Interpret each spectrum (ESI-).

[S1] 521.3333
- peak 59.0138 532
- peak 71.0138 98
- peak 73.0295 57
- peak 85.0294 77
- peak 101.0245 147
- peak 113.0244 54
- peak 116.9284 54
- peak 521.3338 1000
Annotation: Ion C26H49O10-, likely [M-H]- of C26H50O10; structure open. Energy setting: 27.5.
Peak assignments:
m/z 59.0138 C2H3O2-
m/z 71.0138 C3H3O2-
m/z 73.0295 C3H5O2-
m/z 85.0294 C4H5O2-
m/z 101.0245 C4H5O3-
m/z 113.0244 C5H5O3-
m/z 521.3338 precursor

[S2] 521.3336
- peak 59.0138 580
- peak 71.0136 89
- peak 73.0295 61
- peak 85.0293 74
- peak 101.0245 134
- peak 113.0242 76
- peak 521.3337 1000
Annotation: Ion C26H49O10-, likely [M-H]- of C26H50O10; structure open. Energy setting: 27.5.
Peak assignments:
m/z 59.0138 C2H3O2-
m/z 71.0136 C3H3O2-
m/z 73.0295 C3H5O2-
m/z 85.0293 C4H5O2-
m/z 101.0245 C4H5O3-
m/z 113.0242 C5H5O3-
m/z 521.3337 precursor

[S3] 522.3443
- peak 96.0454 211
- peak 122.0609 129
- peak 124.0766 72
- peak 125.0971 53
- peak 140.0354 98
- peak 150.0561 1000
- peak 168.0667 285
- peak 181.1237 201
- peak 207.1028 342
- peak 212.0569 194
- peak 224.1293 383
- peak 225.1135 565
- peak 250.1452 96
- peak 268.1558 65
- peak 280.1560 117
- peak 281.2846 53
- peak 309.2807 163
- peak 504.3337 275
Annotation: Best ion formula, uncertain: C29H48NO7-. Energy setting: 27.5.
Peak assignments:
m/z 96.0454 C5H6NO-
m/z 122.0609 C7H8NO-
m/z 124.0766 C7H10NO-
m/z 125.0971 C8H13O-
m/z 140.0354 C6H6NO3-
m/z 150.0561 C8H8NO2-
m/z 168.0667 C8H10NO3-
m/z 181.1237 C11H17O2-
m/z 207.1028 C12H15O3-
m/z 212.0569 C9H10NO5-
m/z 224.1293 C12H18NO3-
m/z 225.1135 C12H17O4-
m/z 250.1452 C14H20NO3-
m/z 268.1558 C14H22NO4-
m/z 280.1560 C15H22NO4-
m/z 281.2846 C19H37O-
m/z 309.2807 C20H37O2-
m/z 504.3337 C29H46NO6-

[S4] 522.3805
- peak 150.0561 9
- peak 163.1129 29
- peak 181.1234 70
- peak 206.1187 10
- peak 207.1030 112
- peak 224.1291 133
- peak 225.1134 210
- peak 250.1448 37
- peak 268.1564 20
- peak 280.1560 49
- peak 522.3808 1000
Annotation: Formula only (level 4): ion C30H52NO6-; adduct uncertain. Energy setting: 27.5.
Peak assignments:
m/z 150.0561 C8H8NO2-
m/z 163.1129 C11H15O-
m/z 181.1234 C11H17O2-
m/z 206.1187 C12H16NO2-
m/z 207.1030 C12H15O3-
m/z 224.1291 C12H18NO3-
m/z 225.1134 C12H17O4-
m/z 250.1448 C14H20NO3-
m/z 268.1564 C14H22NO4-
m/z 280.1560 C15H22NO4-
m/z 522.3808 precursor

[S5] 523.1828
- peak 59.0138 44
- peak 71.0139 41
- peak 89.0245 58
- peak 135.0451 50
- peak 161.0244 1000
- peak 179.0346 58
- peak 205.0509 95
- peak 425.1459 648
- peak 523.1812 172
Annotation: Ion C25H31O12-, likely [M-H]- of C25H32O12; structure open. Energy setting: 27.5.
Ranked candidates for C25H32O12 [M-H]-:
gelsemiol-6'-trans-caffeoyl-1-glucoside, CC1CC2OC(=O)C(CO)C2C1COC1OC(COC(=O)C=Cc2ccc(O)c(O)c2)C(O)C(O)C1O (0.06)
Canangafruiticoside E, O=CC1(C=COC2OC(CO)C(O)C(O)C2O)CCC(COC(=O)C=Cc2ccc(O)c(O)c2)CC1O (0.05)
CC1CC2OC(=O)C(COC3OC(CO)C(OC(=O)C=Cc4ccc(O)c(O)c4)C(O)C3O)C2C1CO (0.04)
not listed (0.85)
Peak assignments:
m/z 59.0138 C2H3O2-
m/z 71.0139 C3H3O2-
m/z 89.0245 C3H5O3-
m/z 135.0451 C8H7O2-
m/z 161.0244 C9H5O3-
m/z 179.0346 C9H7O4-
m/z 205.0509 C11H9O4-
m/z 425.1459 C20H25O10-
m/z 523.1812 precursor

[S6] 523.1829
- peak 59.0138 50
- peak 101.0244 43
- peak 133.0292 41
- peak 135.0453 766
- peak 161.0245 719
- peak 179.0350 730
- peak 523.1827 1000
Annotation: Ion C25H31O12-, likely [M-H]- of C25H32O12; structure open. Energy setting: 27.5.
Peak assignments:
m/z 59.0138 C2H3O2-
m/z 101.0244 C4H5O3-
m/z 133.0292 C8H5O2-
m/z 135.0453 C8H7O2-
m/z 161.0245 C9H5O3-
m/z 179.0350 C9H7O4-
m/z 523.1827 precursor

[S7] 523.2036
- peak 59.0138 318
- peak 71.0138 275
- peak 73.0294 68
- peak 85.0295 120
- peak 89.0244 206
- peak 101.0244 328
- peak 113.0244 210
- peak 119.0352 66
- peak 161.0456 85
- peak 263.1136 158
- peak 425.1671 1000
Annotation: The ion is C22H35O14-. Energy setting: 27.5.
Peak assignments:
m/z 59.0138 C2H3O2-
m/z 71.0138 C3H3O2-
m/z 73.0294 C3H5O2-
m/z 85.0295 C4H5O2-
m/z 89.0244 C3H5O3-
m/z 101.0244 C4H5O3-
m/z 113.0244 C5H5O3-
m/z 119.0352 C4H7O4-
m/z 161.0456 C6H9O5-
m/z 263.1136 C11H19O7-
m/z 425.1671 C17H29O12-

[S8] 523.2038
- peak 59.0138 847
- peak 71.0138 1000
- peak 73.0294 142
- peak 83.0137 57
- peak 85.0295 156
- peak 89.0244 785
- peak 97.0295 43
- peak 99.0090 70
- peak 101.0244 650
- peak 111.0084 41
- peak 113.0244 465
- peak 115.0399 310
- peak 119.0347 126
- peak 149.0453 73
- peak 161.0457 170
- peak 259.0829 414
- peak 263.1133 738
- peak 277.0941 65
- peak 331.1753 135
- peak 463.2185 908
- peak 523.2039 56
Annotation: The ion is C22H35O14-. Energy setting: 27.5.
Peak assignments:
m/z 59.0138 C2H3O2-
m/z 71.0138 C3H3O2-
m/z 73.0294 C3H5O2-
m/z 83.0137 C4H3O2-
m/z 85.0295 C4H5O2-
m/z 89.0244 C3H5O3-
m/z 97.0295 C5H5O2-
m/z 99.0090 C4H3O3-
m/z 101.0244 C4H5O3-
m/z 111.0084 C5H3O3-
m/z 113.0244 C5H5O3-
m/z 115.0399 C5H7O3-
m/z 119.0347 C4H7O4-
m/z 149.0453 C5H9O5-
m/z 161.0457 C6H9O5-
m/z 259.0829 C11H15O7-
m/z 263.1133 C11H19O7-
m/z 277.0941 C11H17O8-
m/z 331.1753 C16H27O7-
m/z 523.2039 precursor

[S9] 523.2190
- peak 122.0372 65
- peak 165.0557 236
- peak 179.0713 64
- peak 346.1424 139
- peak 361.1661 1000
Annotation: Ion C26H35O11-, likely [M-H]- of C26H36O11; structure open. Class: Lignan glycosides. Energy setting: 27.5.
Ranked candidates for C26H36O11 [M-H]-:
COc1cc(CC(CO)C(CO)Cc2ccc(OC3OC(CO)C(O)C(O)C3O)c(OC)c2)ccc1O (0.24)
Secoisolariciresinol monoglucoside, COc1cc(CC(CO)C(COC2OC(CO)C(O)C(O)C2O)Cc2ccc(O)c(OC)c2)ccc1O (0.05)
not listed (0.71)
Peak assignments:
m/z 165.0557 C9H9O3-
m/z 179.0713 C10H11O3-
m/z 346.1424 C19H22O6-•
m/z 361.1661 C20H25O6-

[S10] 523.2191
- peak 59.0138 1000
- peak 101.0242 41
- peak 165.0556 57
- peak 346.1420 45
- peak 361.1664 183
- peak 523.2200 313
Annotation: Best ion formula, uncertain: C26H35O11-. Energy setting: 27.5.
Peak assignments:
m/z 59.0138 C2H3O2-
m/z 101.0242 C4H5O3-
m/z 165.0556 C9H9O3-
m/z 361.1664 C20H25O6-
m/z 523.2200 precursor

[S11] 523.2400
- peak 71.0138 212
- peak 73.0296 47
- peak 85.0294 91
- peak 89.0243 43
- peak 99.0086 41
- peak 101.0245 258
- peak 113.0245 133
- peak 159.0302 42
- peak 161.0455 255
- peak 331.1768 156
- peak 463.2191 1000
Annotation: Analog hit: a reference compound | CC1(C)C2CC=C(COC3OC(COC4OCC(O)(CO)C4O)C(O)C(O)C3O)C1C2 | [M+CH3COO]- | delta +18.0106 | +H2O. Ion formula C23H39O13-. Treat the relationship as a lead only. Energy setting: 27.5.
Peak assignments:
m/z 71.0138 C3H3O2-
m/z 73.0296 C3H5O2-
m/z 85.0294 C4H5O2-
m/z 89.0243 C3H5O3-
m/z 99.0086 C4H3O3-
m/z 101.0245 C4H5O3-
m/z 113.0245 C5H5O3-
m/z 159.0302 C6H7O5-
m/z 161.0455 C6H9O5-
m/z 331.1768 C16H27O7-
m/z 463.2191 C21H35O11-

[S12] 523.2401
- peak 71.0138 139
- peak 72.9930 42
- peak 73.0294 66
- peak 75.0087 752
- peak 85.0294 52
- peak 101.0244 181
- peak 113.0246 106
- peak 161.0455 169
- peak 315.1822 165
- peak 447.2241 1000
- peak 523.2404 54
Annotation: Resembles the [M+HCOO]- spectrum of Linalyl beta-vicianoside (C=CC(C)(CCC=C(C)C)OC1OC(COC2OCC(O)C(O)C2O)C(O)C(O)C1O, m/z 493.2291); the precursor differs by +CH2O. So [M+HCOO]- of C22H38O11. Treat the relationship as a lead only. Energy setting: 27.5.
Peak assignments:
m/z 71.0138 C3H3O2-
m/z 72.9930 C2HO3-
m/z 73.0294 C3H5O2-
m/z 75.0087 C2H3O3-
m/z 85.0294 C4H5O2-
m/z 101.0244 C4H5O3-
m/z 113.0246 C5H5O3-
m/z 161.0455 C6H9O5-
m/z 315.1822 C16H27O6-
m/z 447.2241 C21H35O10-
m/z 523.2404 precursor

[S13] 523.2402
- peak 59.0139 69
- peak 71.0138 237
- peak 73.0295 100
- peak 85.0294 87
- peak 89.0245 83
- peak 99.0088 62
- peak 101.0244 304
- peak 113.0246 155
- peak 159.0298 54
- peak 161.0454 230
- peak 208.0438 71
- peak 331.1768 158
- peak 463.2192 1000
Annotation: Level 3: related to the [M+HCOO]- ion of a known compound, CC1(C)C2CC(OC3OC(COC4OCC(O)(CO)C4O)C(O)C(O)C3O)C1(C)CC2O, with +CH2 (+14.0157 Da). Formula C22H38O11, [M+HCOO]-. Most simply one more CH2 (methylated form or homolog), position undetermined. Treat the relationship as a lead only. Energy setting: 27.5.
Peak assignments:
m/z 59.0139 C2H3O2-
m/z 71.0138 C3H3O2-
m/z 73.0295 C3H5O2-
m/z 85.0294 C4H5O2-
m/z 89.0245 C3H5O3-
m/z 99.0088 C4H3O3-
m/z 101.0244 C4H5O3-
m/z 113.0246 C5H5O3-
m/z 159.0298 C6H7O5-
m/z 161.0454 C6H9O5-
m/z 331.1768 C16H27O7-
m/z 463.2192 C21H35O11-

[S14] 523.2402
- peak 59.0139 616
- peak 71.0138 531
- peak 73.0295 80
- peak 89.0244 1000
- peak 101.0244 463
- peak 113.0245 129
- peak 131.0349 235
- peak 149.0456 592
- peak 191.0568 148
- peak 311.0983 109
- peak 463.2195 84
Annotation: The ion is C23H39O13-. Energy setting: 27.5.
Peak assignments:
m/z 59.0139 C2H3O2-
m/z 71.0138 C3H3O2-
m/z 73.0295 C3H5O2-
m/z 89.0244 C3H5O3-
m/z 101.0244 C4H5O3-
m/z 113.0245 C5H5O3-
m/z 131.0349 C5H7O4-
m/z 149.0456 C5H9O5-
m/z 191.0568 C7H11O6-
m/z 311.0983 C11H19O10-
m/z 463.2195 C21H35O11-

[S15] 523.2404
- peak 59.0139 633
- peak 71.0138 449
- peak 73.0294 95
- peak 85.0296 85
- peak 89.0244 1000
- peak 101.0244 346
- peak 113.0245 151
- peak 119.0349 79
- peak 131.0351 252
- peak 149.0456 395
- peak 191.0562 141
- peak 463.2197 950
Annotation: The ion is C23H39O13-. Energy setting: 27.5.
Peak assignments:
m/z 59.0139 C2H3O2-
m/z 71.0138 C3H3O2-
m/z 73.0294 C3H5O2-
m/z 85.0296 C4H5O2-
m/z 89.0244 C3H5O3-
m/z 101.0244 C4H5O3-
m/z 113.0245 C5H5O3-
m/z 119.0349 C4H7O4-
m/z 131.0351 C5H7O4-
m/z 149.0456 C5H9O5-
m/z 191.0562 C7H11O6-
m/z 463.2197 C21H35O11-

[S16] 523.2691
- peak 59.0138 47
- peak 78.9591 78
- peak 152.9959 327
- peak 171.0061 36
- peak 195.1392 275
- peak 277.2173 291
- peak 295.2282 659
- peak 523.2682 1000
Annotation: Ion C24H44O10P-, likely [M-H]- of C24H45O10P; structure open. Class: Glycerophospholipids. Energy setting: 27.5.
Peak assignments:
m/z 59.0138 C2H3O2-
m/z 78.9591 O3P-
m/z 152.9959 C3H6O5P-
m/z 171.0061 C3H8O6P-
m/z 195.1392 C12H19O2-
m/z 277.2173 C18H29O2-
m/z 295.2282 C18H31O3-
m/z 523.2682 precursor

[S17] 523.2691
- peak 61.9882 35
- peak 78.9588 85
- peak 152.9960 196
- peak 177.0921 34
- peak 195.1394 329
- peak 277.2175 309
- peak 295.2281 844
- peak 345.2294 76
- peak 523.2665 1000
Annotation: Ion C24H44O10P-, likely [M-H]- of C24H45O10P; structure open. Class: Glycerophospholipids. Energy setting: 27.5.
Peak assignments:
m/z 78.9588 O3P-
m/z 152.9960 C3H6O5P-
m/z 177.0921 C11H13O2-
m/z 195.1394 C12H19O2-
m/z 277.2175 C18H29O2-
m/z 295.2281 C18H31O3-
m/z 345.2294 C18H33O6-
m/z 523.2665 precursor

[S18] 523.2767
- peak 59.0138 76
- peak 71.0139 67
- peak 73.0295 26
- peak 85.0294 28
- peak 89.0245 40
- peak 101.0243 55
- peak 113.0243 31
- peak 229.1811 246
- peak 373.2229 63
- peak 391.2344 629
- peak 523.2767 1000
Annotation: Ion C24H43O12-, likely [M-H]- of C24H44O12; structure open. Class: Fatty Acyls. Energy setting: 27.5.
Peak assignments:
m/z 59.0138 C2H3O2-
m/z 71.0139 C3H3O2-
m/z 73.0295 C3H5O2-
m/z 85.0294 C4H5O2-
m/z 89.0245 C3H5O3-
m/z 101.0243 C4H5O3-
m/z 113.0243 C5H5O3-
m/z 229.1811 C13H25O3-
m/z 373.2229 C19H33O7-
m/z 391.2344 C19H35O8-
m/z 523.2767 precursor

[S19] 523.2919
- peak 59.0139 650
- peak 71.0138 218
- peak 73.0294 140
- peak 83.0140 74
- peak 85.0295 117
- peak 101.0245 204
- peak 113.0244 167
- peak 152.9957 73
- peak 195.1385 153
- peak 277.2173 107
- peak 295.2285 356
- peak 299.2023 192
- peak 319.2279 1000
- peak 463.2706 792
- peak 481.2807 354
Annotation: The ion is C28H43O9-. Energy setting: 27.5.
Peak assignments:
m/z 59.0139 C2H3O2-
m/z 71.0138 C3H3O2-
m/z 73.0294 C3H5O2-
m/z 83.0140 C4H3O2-
m/z 85.0295 C4H5O2-
m/z 101.0245 C4H5O3-
m/z 113.0244 C5H5O3-
m/z 195.1385 C12H19O2-
m/z 277.2173 C18H29O2-
m/z 295.2285 C18H31O3-
m/z 299.2023 C20H27O2-
m/z 319.2279 C20H31O3-
m/z 463.2706 C26H39O7-
m/z 481.2807 C26H41O8-

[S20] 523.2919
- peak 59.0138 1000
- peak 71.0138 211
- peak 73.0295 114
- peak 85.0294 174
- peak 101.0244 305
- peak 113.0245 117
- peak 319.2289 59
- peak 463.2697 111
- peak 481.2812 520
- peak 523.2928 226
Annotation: The ion is C28H43O9-. Energy setting: 27.5.
Peak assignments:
m/z 59.0138 C2H3O2-
m/z 71.0138 C3H3O2-
m/z 73.0295 C3H5O2-
m/z 85.0294 C4H5O2-
m/z 101.0244 C4H5O3-
m/z 113.0245 C5H5O3-
m/z 319.2289 C20H31O3-
m/z 463.2697 C26H39O7-
m/z 481.2812 C26H41O8-
m/z 523.2928 precursor

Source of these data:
Source given for the study: Coptis chinensis
Mass spectrometer: Q Exactive
Dataset: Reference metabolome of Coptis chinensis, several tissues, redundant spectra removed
